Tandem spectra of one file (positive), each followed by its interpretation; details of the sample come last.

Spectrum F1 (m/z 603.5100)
101.0598; 7 C5H9O2+
109.0651; 7 C7H9O+
111.0804; 6 C7H11O+
113.0597; 9 C6H9O2+
123.0415; 12
123.0802; 19 C8H11O+
125.0596; 7 C7H9O2+
137.0960; 8 C9H13O+
215.1544; 9 C14H19N2+
313.8891; 6
353.2948; 15
367.3112; 15
371.3056; 36 C24H39N2O+
385.3210; 23 C25H41N2O+
433.3409; 7 C26H45N2O3+ loss of C11H22O
567.4891; 19 C37H63N2O2+ loss of 2 H2O
583.4839; 6
584.4855; 8
585.4985; 145 C37H65N2O3+ loss of H2O
586.5036; 23
603.5092; 999 C37H67N2O4+ (precursor)
Assignment: C37H67N2O4+ fits the precursor and fragments; [M+H]+ of C37H66N2O4. Structure not assigned. Observed at 7.6 min.

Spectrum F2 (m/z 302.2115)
107.0854; 18 C8H11+ loss of C11H17NO2
109.1011; 22 C8H13+ loss of C11H15NO2
113.0596; 18 C6H9O2+ loss of C13H19N
115.0752; 12 C6H11O2+ loss of C13H17N
121.1011; 13 C9H13+ loss of C10H15NO2
123.0803; 22 C8H11O+ loss of C11H17NO
135.1167; 14 C10H15+ loss of C9H13NO2
137.0961; 16 C9H13O+ loss of C10H15NO
146.0602; 25 C9H8NO+ loss of C10H20O
148.0756; 43 C9H10NO+ loss of C10H18O
150.0914; 82 C9H12NO+ loss of C10H16O
160.0757; 12 C10H10NO+ loss of C9H18O
162.0552; 13 C9H8NO2+ loss of C10H20
162.0913; 48 C10H12NO+ loss of C9H16O
169.0860; 13
172.0754; 22 C11H10NO+ loss of C8H18O
173.0831; 19
174.0914; 28 C11H12NO+ loss of C8H16O
176.0705; 191 C10H10NO2+ loss of C9H18
176.1068; 24 C11H14NO+ loss of C8H14O
177.0741; 13
185.0835; 52 C12H11NO+•
186.0913; 89 C12H12NO+ loss of C7H16O
188.1068; 21 C12H14NO+ loss of C7H14O
190.0862; 40 C11H12NO2+ loss of C8H16
200.1069; 21 C13H14NO+ loss of C6H14O
204.1019; 19 C12H14NO2+ loss of C7H14
214.1227; 31 C14H16NO+ loss of C5H12O
227.1300; 14
228.1383; 21 C15H18NO+ loss of C4H10O
246.1855; 11 C16H24NO+ loss of C3H4O
261.1096; 25
274.1799; 25 C17H24NO2+ loss of C2H4
284.2007; 273 C19H26NO+ loss of H2O
285.2042; 34
302.2113; 999 C19H28NO2+ (precursor)
Assignment: Likely formula C19H27NO2 ([M+H]+, ion C19H28NO2+). (p = 0.71). Observed at 7.7 min.

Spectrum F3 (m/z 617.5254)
101.0596; 7 C5H9O2+
107.0854; 5 C8H11+
109.1010; 13 C8H13+
113.0595; 10 C6H9O2+
121.0648; 7 C8H9O+
123.0416; 9
123.0804; 17 C8H11O+
123.1167; 5 C9H15+
133.0858; 59
137.0959; 6 C9H13O+
147.0804; 6 C10H11O+
149.0959; 5 C10H13O+
153.0913; 5 C9H13O2+
165.0908; 14 C10H13O2+
177.1119; 9
191.1056; 5
215.1540; 8 C14H19N2+
247.2054; 16 C17H27O+
291.2319; 27 C19H31O2+
367.3096; 17
371.3060; 7 C24H39N2O+
385.3205; 43 C25H41N2O+
386.3231; 6
443.3629; 6 C28H47N2O2+ loss of C10H22O2
447.3576; 7 C27H47N2O3+ loss of C11H22O
457.3790; 6 C29H49N2O2+ loss of C9H20O2
581.5026; 18 C38H65N2O2+ loss of 2 H2O
597.4969; 6
598.5020; 7
599.5141; 106 C38H67N2O3+ loss of H2O
600.5179; 23
617.5247; 999 C38H69N2O4+ (precursor)
Assignment: Formula C38H68N2O4 ([M+H]+), rings plus double bonds: 6. No structure assigned. Observed at 7.7 min.

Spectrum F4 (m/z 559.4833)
101.0597; 8 C5H9O2+
109.0647; 8 C7H9O+
109.1010; 7 C8H13+
111.0804; 8 C7H11O+
113.0596; 13 C6H9O2+
115.0752; 10 C6H11O2+
121.1011; 8 C9H13+
123.0415; 9
123.0803; 25 C8H11O+
123.1166; 7 C9H15+
127.0753; 6 C7H11O2+
197.0782; 6
403.3312; 12 C25H43N2O2+ loss of C10H20O
417.3475; 26 C26H45N2O2+ loss of C9H18O
431.3620; 7 C27H47N2O2+ loss of C8H16O
539.4565; 11
540.4611; 8
541.4721; 143 C35H61N2O2+ loss of H2O
542.4754; 26
559.4830; 999 C35H63N2O3+ (precursor)
Assignment: Best formula C35H62N2O3 as [M+H]+; not identified further. Observed at 7.6 min.

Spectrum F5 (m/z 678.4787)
121.0647; 109 C8H9O+
123.0805; 48 C8H11O+
130.0863; 51
131.0702; 113 C6H11O3+
133.0858; 999 C6H13O3+
147.0802; 103 C10H11O+
149.0959; 46 C10H13O+
163.1116; 55 C11H15O+
165.0909; 166 C10H13O2+
167.1064; 48 C10H15O2+
175.0963; 59 C8H15O4+
177.1120; 257 C8H17O4+
191.1063; 66 C12H15O2+
193.1221; 42 C12H17O2+
209.1169; 69 C12H17O3+
211.1327; 46 C12H19O3+
221.1382; 40 C10H21O5+
235.1327; 48 C14H19O3+
247.2055; 329 C17H27O+
273.2210; 57 C19H29O+
289.2525; 45 C20H33O+
291.2316; 601 C19H31O2+
292.2347; 64
335.2581; 61 C21H35O3+
Assignment: The ion is C35H68NO11+. (p = 0.99). Observed at 7.7 min.

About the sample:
Sample origin: Streptomyces sp.
Mass spectrometer: Q Exactive
Preparation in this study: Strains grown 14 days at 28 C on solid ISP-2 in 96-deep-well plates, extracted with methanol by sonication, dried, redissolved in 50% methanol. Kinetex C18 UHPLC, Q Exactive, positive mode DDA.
Study design: Culture extracts of about 100 Streptomyces strains grown on ISP-2 agar medium were profiled by untargeted LC-MS/MS to expand public MS/MS data on actinomycete natural products. The design is a survey of many strains, with no treatment comparison.
This injection: time: 14 days; medium: ISP-2 agar; material: culture extract; method: C18 reversed phase, positive mode DDA, Q Exactive; extract: methanol
Study: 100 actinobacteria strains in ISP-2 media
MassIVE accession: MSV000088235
